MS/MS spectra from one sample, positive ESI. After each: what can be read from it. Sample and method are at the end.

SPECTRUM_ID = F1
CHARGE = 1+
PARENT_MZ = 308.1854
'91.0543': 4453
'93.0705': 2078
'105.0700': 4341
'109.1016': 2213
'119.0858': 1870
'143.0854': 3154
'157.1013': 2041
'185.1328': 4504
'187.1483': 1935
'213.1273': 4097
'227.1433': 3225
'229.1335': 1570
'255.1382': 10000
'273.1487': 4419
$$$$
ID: The ion is C17H26NO4+. (p = 0.99). Eluted at 7.2 min.
Annotated peaks: 91.0543 C7H7+ | 93.0705 C7H9+ | 105.0700 C8H9+ | 109.1016 C8H13+ | 119.0858 C9H11+ | 143.0854 C11H11+ | 157.1013 C12H13+ | 185.1328 C14H17+ | 187.1483 C14H19+ | 213.1273 C15H17O+ (loss of C2H9NO3) | 227.1433 C16H19O+ (loss of CH7NO3) | 255.1382 C17H19O2+ (loss of 2 H2O + NH3) | 273.1487 C17H21O3+ (loss of H2O + NH3)

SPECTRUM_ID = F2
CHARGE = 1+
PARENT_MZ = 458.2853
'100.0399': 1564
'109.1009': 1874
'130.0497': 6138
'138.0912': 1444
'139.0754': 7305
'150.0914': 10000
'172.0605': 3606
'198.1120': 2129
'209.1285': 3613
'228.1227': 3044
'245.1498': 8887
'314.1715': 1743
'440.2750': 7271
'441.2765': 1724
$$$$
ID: Ion C22H40N3O7+, likely [M+H]+ of C22H39N3O7; structure open. (p = 0.90). Eluted at 7.3 min.
Annotated peaks: 100.0399 C4H6NO2+ | 109.1009 C8H13+ | 130.0497 C5H8NO3+ | 138.0912 C8H12NO+ | 139.0754 C8H11O2+ | 150.0914 C9H12NO+ | 172.0605 C7H10NO4+ | 198.1120 C10H16NO3+ | 209.1285 C11H17N2O2+ | 228.1227 C11H18NO4+ | 245.1498 C11H21N2O4+ | 314.1715 C14H24N3O5+ | 440.2750 C22H38N3O6+ (loss of H2O)

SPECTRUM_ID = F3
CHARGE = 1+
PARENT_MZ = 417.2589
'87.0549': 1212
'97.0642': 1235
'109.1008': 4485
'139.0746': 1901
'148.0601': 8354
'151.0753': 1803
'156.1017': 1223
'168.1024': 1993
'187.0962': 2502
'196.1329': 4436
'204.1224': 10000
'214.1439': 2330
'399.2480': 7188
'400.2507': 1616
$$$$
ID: Ion C20H37N2O7+, likely [M+H]+ of C20H36N2O7; structure open. (p = 0.95). Eluted at 7.3 min.
Annotated peaks: 87.0549 C3H7N2O+ | 97.0642 C6H9O+ | 109.1008 C8H13+ | 139.0746 C8H11O2+ | 148.0601 C5H10NO4+ | 151.0753 C9H11O2+ | 156.1017 C8H14NO2+ | 168.1024 C9H14NO2+ | 187.0962 C9H15O4+ | 196.1329 C11H18NO2+ | 204.1224 C9H18NO4+ | 214.1439 C11H20NO3+ | 399.2480 C20H35N2O6+ (loss of H2O)

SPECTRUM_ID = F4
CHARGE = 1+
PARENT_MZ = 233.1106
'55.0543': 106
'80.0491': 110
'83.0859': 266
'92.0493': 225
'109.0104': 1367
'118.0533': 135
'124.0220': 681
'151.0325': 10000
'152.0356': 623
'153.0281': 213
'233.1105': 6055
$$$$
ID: Level 2: N-Cyclohexyl-1,3-benzothiazol-2-amine | C13H16N2S | [M+H]+ | c1ccc2sc(NC3CCCCC3)nc2c1. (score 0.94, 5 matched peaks). Eluted at 7.4 min.
Annotated peaks: 83.0859 C6H11+ | 92.0493 C6H6N+ | 109.0104 C6H5S+ | 124.0220 C6H6NS+ | 151.0325 C7H7N2S+ (loss of C6H10) | 233.1105 precursor

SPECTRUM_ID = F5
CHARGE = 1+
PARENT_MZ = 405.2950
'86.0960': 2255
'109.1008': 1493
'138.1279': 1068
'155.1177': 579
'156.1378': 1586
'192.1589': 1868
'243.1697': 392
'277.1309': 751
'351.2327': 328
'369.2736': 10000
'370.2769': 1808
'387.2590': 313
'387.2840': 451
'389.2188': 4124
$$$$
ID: Ion C20H41N2O6+, likely [M+H]+ of C20H40N2O6; structure open. (p = 0.94). Eluted at 7.6 min.
Annotated peaks: 86.0960 C5H12N+ | 109.1008 C8H13+ | 138.1279 C9H16N+ | 155.1177 C8H15N2O+ | 156.1378 C9H18NO+ | 192.1589 C9H22NO3+ | 369.2736 C20H37N2O4+ (loss of 2 H2O) | 387.2840 C20H39N2O5+ (loss of H2O)
Chance of each structure for C20H40N2O6 [M+H]+: 0.40 CC(C)CCCCC(=O)NC(CO)C(=O)NC(CC(C)C)C(O)C(C)(O)CO | 0.60 not listed

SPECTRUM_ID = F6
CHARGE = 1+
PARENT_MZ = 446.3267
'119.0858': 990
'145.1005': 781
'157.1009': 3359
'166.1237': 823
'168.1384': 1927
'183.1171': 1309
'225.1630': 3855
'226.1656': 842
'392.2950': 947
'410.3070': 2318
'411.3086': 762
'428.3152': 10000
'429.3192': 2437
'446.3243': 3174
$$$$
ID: The ion is C27H44NO4+. (p = 0.95). Eluted at 7.3 min.
Annotated peaks: 119.0858 C9H11+ | 145.1005 C11H13+ | 157.1009 C12H13+ | 168.1384 C10H18NO+ | 183.1171 C14H15+ | 225.1630 C17H21+ | 392.2950 C27H38NO+ (loss of 3 H2O) | 410.3070 C27H40NO2+ (loss of 2 H2O) | 428.3152 C27H42NO3+ (loss of H2O) | 446.3243 precursor

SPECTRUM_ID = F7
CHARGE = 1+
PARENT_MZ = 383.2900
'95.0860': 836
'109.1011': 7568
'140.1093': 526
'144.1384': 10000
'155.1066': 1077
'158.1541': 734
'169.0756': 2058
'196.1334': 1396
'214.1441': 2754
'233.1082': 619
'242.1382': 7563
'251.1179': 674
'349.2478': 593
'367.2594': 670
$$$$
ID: The ion is C21H39N2O4+. (p = 0.93). Eluted at 7.5 min.
Annotated peaks: 95.0860 C7H11+ | 109.1011 C8H13+ | 144.1384 C8H18NO+ | 155.1066 C9H15O2+ | 158.1541 C9H20NO+ | 169.0756 C11H9N2+ | 196.1334 C11H18NO2+ | 214.1441 C11H20NO3+ | 242.1382 C12H20NO4+ | 349.2478 C20H33N2O3+ (loss of CH6O) | 367.2594 C20H35N2O4+ (loss of CH4)

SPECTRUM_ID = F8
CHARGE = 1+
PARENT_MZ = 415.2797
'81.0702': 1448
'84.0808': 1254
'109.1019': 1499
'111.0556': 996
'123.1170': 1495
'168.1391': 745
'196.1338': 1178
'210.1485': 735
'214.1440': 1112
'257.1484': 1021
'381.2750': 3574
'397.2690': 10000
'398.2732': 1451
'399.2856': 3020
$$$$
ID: The ion is C21H39N2O6+. (p = 0.92). Eluted at 7.6 min.
Annotated peaks: 81.0702 C6H9+ | 84.0808 C5H10N+ | 109.1019 C8H13+ | 111.0556 C5H7N2O+ | 123.1170 C9H15+ | 168.1391 C10H18NO+ | 196.1338 C11H18NO2+ | 210.1485 C12H20NO2+ | 214.1440 C11H20NO3+ | 257.1484 C12H21N2O4+ | 397.2690 C21H37N2O5+ (loss of H2O)

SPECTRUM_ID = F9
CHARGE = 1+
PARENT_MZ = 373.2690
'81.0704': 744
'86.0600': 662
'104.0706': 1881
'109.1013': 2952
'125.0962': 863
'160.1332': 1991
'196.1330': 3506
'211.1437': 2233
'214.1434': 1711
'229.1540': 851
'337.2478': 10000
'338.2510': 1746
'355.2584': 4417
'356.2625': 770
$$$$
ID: Ion C19H37N2O5+, likely [M+H]+ of C19H36N2O5; structure open. (p = 0.92). Eluted at 7.6 min.
Annotated peaks: 81.0704 C6H9+ | 86.0600 C4H8NO+ | 104.0706 C4H10NO2+ | 109.1013 C8H13+ | 125.0962 C8H13O+ | 160.1332 C8H18NO2+ | 196.1330 C11H18NO2+ | 211.1437 C11H19N2O2+ | 214.1434 C11H20NO3+ | 229.1540 C11H21N2O3+ | 337.2478 C19H33N2O3+ (loss of 2 H2O) | 355.2584 C19H35N2O4+ (loss of H2O)

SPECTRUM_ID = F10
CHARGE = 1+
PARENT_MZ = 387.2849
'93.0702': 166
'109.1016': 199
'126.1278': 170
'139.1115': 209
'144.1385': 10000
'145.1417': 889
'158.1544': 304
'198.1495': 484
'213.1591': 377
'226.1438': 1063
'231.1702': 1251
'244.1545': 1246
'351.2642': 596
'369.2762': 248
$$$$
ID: Ion C20H39N2O5+, likely [M+H]+ of C20H38N2O5; structure open. (p = 0.97). Eluted at 7.4 min.
Annotated peaks: 144.1385 C8H18NO+ | 198.1495 C11H20NO2+ | 226.1438 C12H20NO3+ | 231.1702 C11H23N2O3+ | 244.1545 C12H22NO4+ | 351.2642 C20H35N2O3+ (loss of 2 H2O)

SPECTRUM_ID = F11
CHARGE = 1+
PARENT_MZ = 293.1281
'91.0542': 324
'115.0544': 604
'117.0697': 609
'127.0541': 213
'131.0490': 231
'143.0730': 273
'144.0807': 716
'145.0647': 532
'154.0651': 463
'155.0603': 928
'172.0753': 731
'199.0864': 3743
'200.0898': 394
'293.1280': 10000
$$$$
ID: Ion C18H17N2O2+, likely [M+H]+ of C18H16N2O2; structure open. (p = 1.00). Eluted at 7.3 min.
Annotated peaks: 91.0542 C7H7+ | 115.0544 C9H7+ | 117.0697 C9H9+ | 127.0541 C10H7+ | 131.0490 C9H7O+ | 144.0807 C10H10N+ | 145.0647 C10H9O+ | 154.0651 C11H8N+ | 155.0603 C10H7N2+ | 172.0753 C11H10NO+ | 199.0864 C12H11N2O+ (loss of C6H6O) | 293.1280 precursor
Chance of each structure for C18H16N2O2 [M+H]+: 0.53 4-({5-[(4-hydroxyphenyl)methyl]pyrazin-2-yl}methyl)phenol, Oc1ccc(Cc2cnc(Cc3ccc(O)cc3)cn2)cc1 | 0.04 Lentzeacin C, Oc1ccc(Cc2cncc(Cc3ccc(O)cc3)n2)cc1 | 0.43 not listed

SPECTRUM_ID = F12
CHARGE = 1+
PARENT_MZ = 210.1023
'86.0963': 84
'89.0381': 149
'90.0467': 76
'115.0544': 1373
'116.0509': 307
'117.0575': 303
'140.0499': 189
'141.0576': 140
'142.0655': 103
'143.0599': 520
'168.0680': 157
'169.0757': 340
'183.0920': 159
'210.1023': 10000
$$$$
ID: Ion C13H12N3+, likely [M+H]+ of C13H11N3; structure open. (p = 0.97). Eluted at 7.5 min.
Annotated peaks: 89.0381 C7H5+ | 115.0544 C9H7+ (loss of C4H5N3) | 140.0499 C10H6N+ (loss of C3H6N2) | 141.0576 C10H7N+• | 142.0655 C10H8N+ (loss of C3H4N2) | 143.0599 C9H7N2+ (loss of C4H5N) | 168.0680 C11H8N2+• | 169.0757 C11H9N2+ (loss of C2H3N) | 183.0920 C12H11N2+ (loss of HCN) | 210.1023 precursor

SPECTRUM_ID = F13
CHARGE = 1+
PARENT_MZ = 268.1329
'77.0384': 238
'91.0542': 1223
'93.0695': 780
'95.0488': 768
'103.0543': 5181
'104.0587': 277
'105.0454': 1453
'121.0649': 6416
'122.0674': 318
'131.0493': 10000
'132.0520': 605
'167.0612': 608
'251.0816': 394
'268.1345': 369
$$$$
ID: The ion is C17H18NO2+. Class: Cinnamic acids and derivatives. (p = 1.00). Eluted at 7.4 min.
Annotated peaks: 91.0542 C7H7+ | 93.0695 C7H9+ | 95.0488 C6H7O+ | 103.0543 C8H7+ | 121.0649 C8H9O+ | 131.0493 C9H7O+ | 268.1345 precursor

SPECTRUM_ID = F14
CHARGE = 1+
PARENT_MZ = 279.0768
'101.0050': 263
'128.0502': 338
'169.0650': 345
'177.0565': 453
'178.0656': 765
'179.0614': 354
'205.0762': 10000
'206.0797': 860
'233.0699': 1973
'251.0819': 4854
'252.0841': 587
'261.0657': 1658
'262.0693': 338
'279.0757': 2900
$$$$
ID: Ion C16H11N2O3+, likely [M+H]+ of C16H10N2O3; structure open. (p = 0.96). Eluted at 7.4 min.
Annotated peaks: 178.0656 C13H8N+ | 205.0762 C14H9N2+ (loss of C2H2O3) | 233.0699 C15H9N2O+ (loss of CH2O2) | 251.0819 C15H11N2O2+ (loss of CO) | 261.0657 C16H9N2O2+ (loss of H2O) | 279.0757 precursor
Chance of each structure for C16H10N2O3 [M+H]+: 0.16 1-(furan-3-yl)-9H-pyrido[3,4-b]indole-3-carboxylic acid, O=C(O)c1cc2c([nH]c3ccccc32)c(-c2ccoc2)n1 | 0.15 Dehydroxymethylflazine, O=C(O)c1cc2c([nH]c3ccccc32)c(-c2ccco2)n1 | 0.69 not listed

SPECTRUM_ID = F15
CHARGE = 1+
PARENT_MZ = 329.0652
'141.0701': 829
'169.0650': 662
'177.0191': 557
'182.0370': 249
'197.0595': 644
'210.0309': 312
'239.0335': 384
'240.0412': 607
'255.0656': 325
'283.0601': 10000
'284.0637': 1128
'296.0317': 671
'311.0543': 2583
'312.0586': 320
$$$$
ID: Ion C17H13O7+, likely [M+H]+ of C17H12O7; structure open. (p = 0.97). Eluted at 7.6 min.
Annotated peaks: 141.0701 C11H9+ | 169.0650 C12H9O+ | 177.0191 C9H5O4+ | 197.0595 C13H9O2+ | 283.0601 C16H11O5+ (loss of CH2O2) | 311.0543 C17H11O6+ (loss of H2O)

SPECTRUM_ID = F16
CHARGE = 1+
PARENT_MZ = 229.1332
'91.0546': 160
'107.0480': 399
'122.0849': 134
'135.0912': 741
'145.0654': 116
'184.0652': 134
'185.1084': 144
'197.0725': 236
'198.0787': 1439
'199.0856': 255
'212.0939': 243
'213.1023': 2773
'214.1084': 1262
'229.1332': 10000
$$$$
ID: The ion is C14H17N2O+. (p = 0.99). Eluted at 7.1 min.
Annotated peaks: 91.0546 C7H7+ | 135.0912 C8H11N2+ (loss of C6H6O) | 145.0654 C10H9O+ (loss of C4H8N2) | 199.0856 C12H11N2O+ (loss of C2H6) | 213.1023 C13H13N2O+ (loss of CH4) | 229.1332 precursor
Chance of each structure for C14H16N2O [M+H]+: 0.36 4-[4-(dimethylamino)anilino]phenol, CN(C)c1ccc(Nc2ccc(O)cc2)cc1 | 0.64 not listed

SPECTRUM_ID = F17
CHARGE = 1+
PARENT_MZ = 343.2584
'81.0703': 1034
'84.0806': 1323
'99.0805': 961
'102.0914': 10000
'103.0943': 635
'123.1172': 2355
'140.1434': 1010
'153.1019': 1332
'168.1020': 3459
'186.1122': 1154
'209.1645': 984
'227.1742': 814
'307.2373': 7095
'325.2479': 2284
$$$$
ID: Ion C18H35N2O4+, likely [M+H]+ of C18H34N2O4; structure open. (p = 0.96). Eluted at 7.6 min.
Annotated peaks: 81.0703 C6H9+ | 84.0806 C5H10N+ | 99.0805 C6H11O+ | 102.0914 C5H12NO+ | 123.1172 C9H15+ | 140.1434 C9H18N+ | 153.1019 C8H13N2O+ | 168.1020 C9H14NO2+ | 186.1122 C9H16NO3+ | 209.1645 C12H21N2O+ | 227.1742 C12H23N2O2+ | 307.2373 C18H31N2O2+ (loss of 2 H2O) | 325.2479 C18H33N2O3+ (loss of H2O)

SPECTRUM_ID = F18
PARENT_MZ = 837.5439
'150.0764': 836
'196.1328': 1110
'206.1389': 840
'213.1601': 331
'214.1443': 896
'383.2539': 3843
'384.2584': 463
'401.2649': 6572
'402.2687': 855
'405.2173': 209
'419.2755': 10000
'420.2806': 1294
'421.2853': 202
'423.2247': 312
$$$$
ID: Unassigned. Eluted at 7.1 min.

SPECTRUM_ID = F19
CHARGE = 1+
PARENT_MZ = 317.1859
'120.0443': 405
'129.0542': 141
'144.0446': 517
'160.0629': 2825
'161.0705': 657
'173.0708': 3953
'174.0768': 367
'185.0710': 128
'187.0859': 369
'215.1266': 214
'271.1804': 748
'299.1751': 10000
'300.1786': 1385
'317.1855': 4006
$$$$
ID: Ion C18H25N2O3+, likely [M+H]+ of C18H24N2O3; structure open. (p = 0.99). Eluted at 7.5 min.
Annotated peaks: 120.0443 C7H6NO+ | 144.0446 C9H6NO+ | 160.0629 C9H8N2O+• | 161.0705 C9H9N2O+ | 173.0708 C10H9N2O+ | 271.1804 C17H23N2O+ (loss of CH2O2) | 299.1751 C18H23N2O2+ (loss of H2O) | 317.1855 precursor
Chance of each structure for C18H24N2O3 [M+H]+: 0.20 O=C(O)CCCCCCCCCc1nc2ccccc2c(=O)[nH]1 (in silico) | 0.80 not listed

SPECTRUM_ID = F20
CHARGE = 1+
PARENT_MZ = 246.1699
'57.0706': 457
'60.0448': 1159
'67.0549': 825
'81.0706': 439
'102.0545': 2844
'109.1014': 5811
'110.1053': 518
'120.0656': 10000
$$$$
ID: The ion is C12H24NO4+. (p = 1.00). Eluted at 7.3 min.
Annotated peaks: 57.0706 C4H9+ | 60.0448 C2H6NO+ | 67.0549 C5H7+ | 81.0706 C6H9+ | 102.0545 C4H8NO2+ | 109.1014 C8H13+ | 120.0656 C4H10NO3+

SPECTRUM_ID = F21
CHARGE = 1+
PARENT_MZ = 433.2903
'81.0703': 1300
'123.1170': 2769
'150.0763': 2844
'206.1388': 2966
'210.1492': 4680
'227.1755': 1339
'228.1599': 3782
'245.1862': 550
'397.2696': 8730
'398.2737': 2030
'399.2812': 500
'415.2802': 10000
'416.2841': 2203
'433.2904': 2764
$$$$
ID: The ion is C21H41N2O7+. (p = 0.92). Eluted at 7.6 min.
Annotated peaks: 81.0703 C6H9+ | 123.1170 C9H15+ | 150.0763 C5H12NO4+ | 206.1388 C9H20NO4+ | 210.1492 C12H20NO2+ | 227.1755 C12H23N2O2+ | 228.1599 C12H22NO3+ | 245.1862 C12H25N2O3+ | 397.2696 C21H37N2O5+ (loss of 2 H2O) | 415.2802 C21H39N2O6+ (loss of H2O) | 433.2904 precursor

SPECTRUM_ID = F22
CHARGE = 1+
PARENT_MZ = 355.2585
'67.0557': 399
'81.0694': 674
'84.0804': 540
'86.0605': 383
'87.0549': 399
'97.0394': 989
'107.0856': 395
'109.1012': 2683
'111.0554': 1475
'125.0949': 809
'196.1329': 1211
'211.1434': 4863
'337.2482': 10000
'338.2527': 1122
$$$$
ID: The ion is C19H35N2O4+. (p = 0.99). Eluted at 7.6 min.
Annotated peaks: 81.0694 C6H9+ | 84.0804 C5H10N+ | 97.0394 C4H5N2O+ | 109.1012 C8H13+ | 111.0554 C5H7N2O+ | 196.1329 C11H18NO2+ | 211.1434 C11H19N2O2+ | 337.2482 C19H33N2O3+ (loss of H2O)

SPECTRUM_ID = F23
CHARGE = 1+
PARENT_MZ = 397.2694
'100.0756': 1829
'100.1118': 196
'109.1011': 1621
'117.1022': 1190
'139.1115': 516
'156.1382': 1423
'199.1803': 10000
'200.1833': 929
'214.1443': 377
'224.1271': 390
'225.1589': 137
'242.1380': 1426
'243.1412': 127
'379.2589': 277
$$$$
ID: The ion is C21H37N2O5+. Class: Carboxylic acids and derivatives. (p = 0.96). Eluted at 7.5 min.
Annotated peaks: 100.0756 C5H10NO+ | 109.1011 C8H13+ | 117.1022 C5H13N2O+ | 139.1115 C9H15O+ | 156.1382 C9H18NO+ | 199.1803 C11H23N2O+ | 242.1380 C12H20NO4+

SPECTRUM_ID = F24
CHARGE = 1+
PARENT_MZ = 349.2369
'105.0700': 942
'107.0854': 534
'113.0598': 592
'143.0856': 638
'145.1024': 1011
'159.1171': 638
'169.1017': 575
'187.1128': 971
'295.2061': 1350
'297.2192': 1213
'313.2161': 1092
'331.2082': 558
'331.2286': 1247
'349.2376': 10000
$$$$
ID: The ion is C21H33O4+. (p = 1.00). Eluted at 7.2 min.
Annotated peaks: 105.0700 C8H9+ | 107.0854 C8H11+ | 113.0598 C6H9O2+ | 143.0856 C11H11+ | 159.1171 C12H15+ | 169.1017 C13H13+ | 295.2061 C21H27O+ (loss of 3 H2O) | 313.2161 C21H29O2+ (loss of 2 H2O) | 349.2376 precursor
Chance of each structure for C21H32O4 [M+H]+: 0.26 Alfadolone, CC12CC(=O)C3C(CCC4CC(O)CCC43C)C1CCC2C(=O)CO | 0.17 CC(=O)C1(O)CCC2C3CCC4CC(O)CCC4(C)C3C(=O)CC21C | 0.04 5beta-dihydrocorticosterone, CC12CC(O)C3C(CCC4CC(=O)CCC43C)C1CCC2C(=O)CO | 0.53 not listed

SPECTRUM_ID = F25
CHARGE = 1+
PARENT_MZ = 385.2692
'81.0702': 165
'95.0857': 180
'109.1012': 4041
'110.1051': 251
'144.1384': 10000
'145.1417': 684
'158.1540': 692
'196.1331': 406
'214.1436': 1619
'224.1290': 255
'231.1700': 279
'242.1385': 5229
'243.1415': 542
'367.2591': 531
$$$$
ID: The ion is C20H37N2O5+. Class: Carboxylic acids and derivatives. May be an in-source fragment. (p = 0.97). Eluted at 7.2 min.
Annotated peaks: 109.1012 C8H13+ | 144.1384 C8H18NO+ | 158.1540 C9H20NO+ | 196.1331 C11H18NO2+ | 214.1436 C11H20NO3+ | 242.1385 C12H20NO4+ | 367.2591 C20H35N2O4+ (loss of H2O)

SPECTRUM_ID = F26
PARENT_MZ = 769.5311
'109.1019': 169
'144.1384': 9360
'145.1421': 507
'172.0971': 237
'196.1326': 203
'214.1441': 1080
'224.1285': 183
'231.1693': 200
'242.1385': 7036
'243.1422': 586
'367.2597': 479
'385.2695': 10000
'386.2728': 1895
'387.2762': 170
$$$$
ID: Unknown. Eluted at 7.2 min.

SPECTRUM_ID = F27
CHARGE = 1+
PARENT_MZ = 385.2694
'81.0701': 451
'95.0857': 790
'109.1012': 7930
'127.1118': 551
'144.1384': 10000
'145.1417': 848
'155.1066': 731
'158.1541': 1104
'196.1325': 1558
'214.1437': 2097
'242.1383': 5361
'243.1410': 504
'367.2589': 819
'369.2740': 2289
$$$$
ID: The ion is C20H37N2O5+. (p = 0.97). Eluted at 7.6 min.
Annotated peaks: 81.0701 C6H9+ | 95.0857 C7H11+ | 109.1012 C8H13+ | 127.1118 C8H15O+ | 144.1384 C8H18NO+ | 155.1066 C9H15O2+ | 158.1541 C9H20NO+ | 196.1325 C11H18NO2+ | 214.1437 C11H20NO3+ | 242.1383 C12H20NO4+ | 367.2589 C20H35N2O4+ (loss of H2O)

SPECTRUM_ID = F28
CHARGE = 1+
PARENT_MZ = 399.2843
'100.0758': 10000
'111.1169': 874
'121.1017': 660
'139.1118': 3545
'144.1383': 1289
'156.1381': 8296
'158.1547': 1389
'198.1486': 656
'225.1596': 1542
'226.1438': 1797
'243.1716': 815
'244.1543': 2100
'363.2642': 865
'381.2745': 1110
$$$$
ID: The ion is C21H39N2O5+. (p = 0.97). Eluted at 7.6 min.
Annotated peaks: 100.0758 C5H10NO+ | 111.1169 C8H15+ | 121.1017 C9H13+ | 139.1118 C9H15O+ | 144.1383 C8H18NO+ | 156.1381 C9H18NO+ | 158.1547 C9H20NO+ | 198.1486 C11H20NO2+ | 225.1596 C12H21N2O2+ | 226.1438 C12H20NO3+ | 243.1716 C12H23N2O3+ | 244.1543 C12H22NO4+ | 363.2642 C21H35N2O3+ (loss of 2 H2O) | 381.2745 C21H37N2O4+ (loss of H2O)

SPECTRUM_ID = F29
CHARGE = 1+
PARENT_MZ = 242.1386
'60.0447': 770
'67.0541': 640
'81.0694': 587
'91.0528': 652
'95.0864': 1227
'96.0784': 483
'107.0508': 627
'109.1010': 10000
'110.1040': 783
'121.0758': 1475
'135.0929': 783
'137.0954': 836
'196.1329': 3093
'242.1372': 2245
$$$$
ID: The ion is C12H20NO4+. (p = 1.00). Eluted at 7.2 min.
Annotated peaks: 60.0447 C2H6NO+ | 67.0541 C5H7+ | 81.0694 C6H9+ | 95.0864 C7H11+ | 109.1010 C8H13+ | 137.0954 C9H13O+ | 196.1329 C11H18NO2+ (loss of CH2O2) | 242.1372 precursor

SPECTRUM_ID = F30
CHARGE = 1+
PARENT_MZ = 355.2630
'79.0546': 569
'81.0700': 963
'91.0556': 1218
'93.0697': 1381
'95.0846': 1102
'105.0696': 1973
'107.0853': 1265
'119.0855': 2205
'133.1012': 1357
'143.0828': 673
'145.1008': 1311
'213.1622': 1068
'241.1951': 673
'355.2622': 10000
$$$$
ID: The ion is C24H35O2+. (p = 1.00). Eluted at 7.5 min.
Annotated peaks: 79.0546 C6H7+ | 81.0700 C6H9+ | 93.0697 C7H9+ | 95.0846 C7H11+ | 105.0696 C8H9+ | 107.0853 C8H11+ | 119.0855 C9H11+ | 133.1012 C10H13+ | 145.1008 C11H13+ | 241.1951 C18H25+ | 355.2622 precursor
Chance of each structure for C24H38O4 [M+H-2H2O]+: 0.10 3alpha,12beta-Dihydroxy-5beta-chol-9(11)-en-24-oic Acid, CC(CCC(=O)O)C1CCC2C3CCC4CC(O)CCC4(C)C3=CC(O)C12C | 0.05 CC(CCC(=O)O)C1CCC2C3C(O)CC4CCC=CC4(C)C3CC(O)C12C | 0.85 not listed

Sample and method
Sample origin: Streptomyces sp. BRA-346
Mass spectrometer: ESI-qQTOF Impact II
Medium: A1 medium
Treatment: sodium butyrate
Dose: 50 uM
Study: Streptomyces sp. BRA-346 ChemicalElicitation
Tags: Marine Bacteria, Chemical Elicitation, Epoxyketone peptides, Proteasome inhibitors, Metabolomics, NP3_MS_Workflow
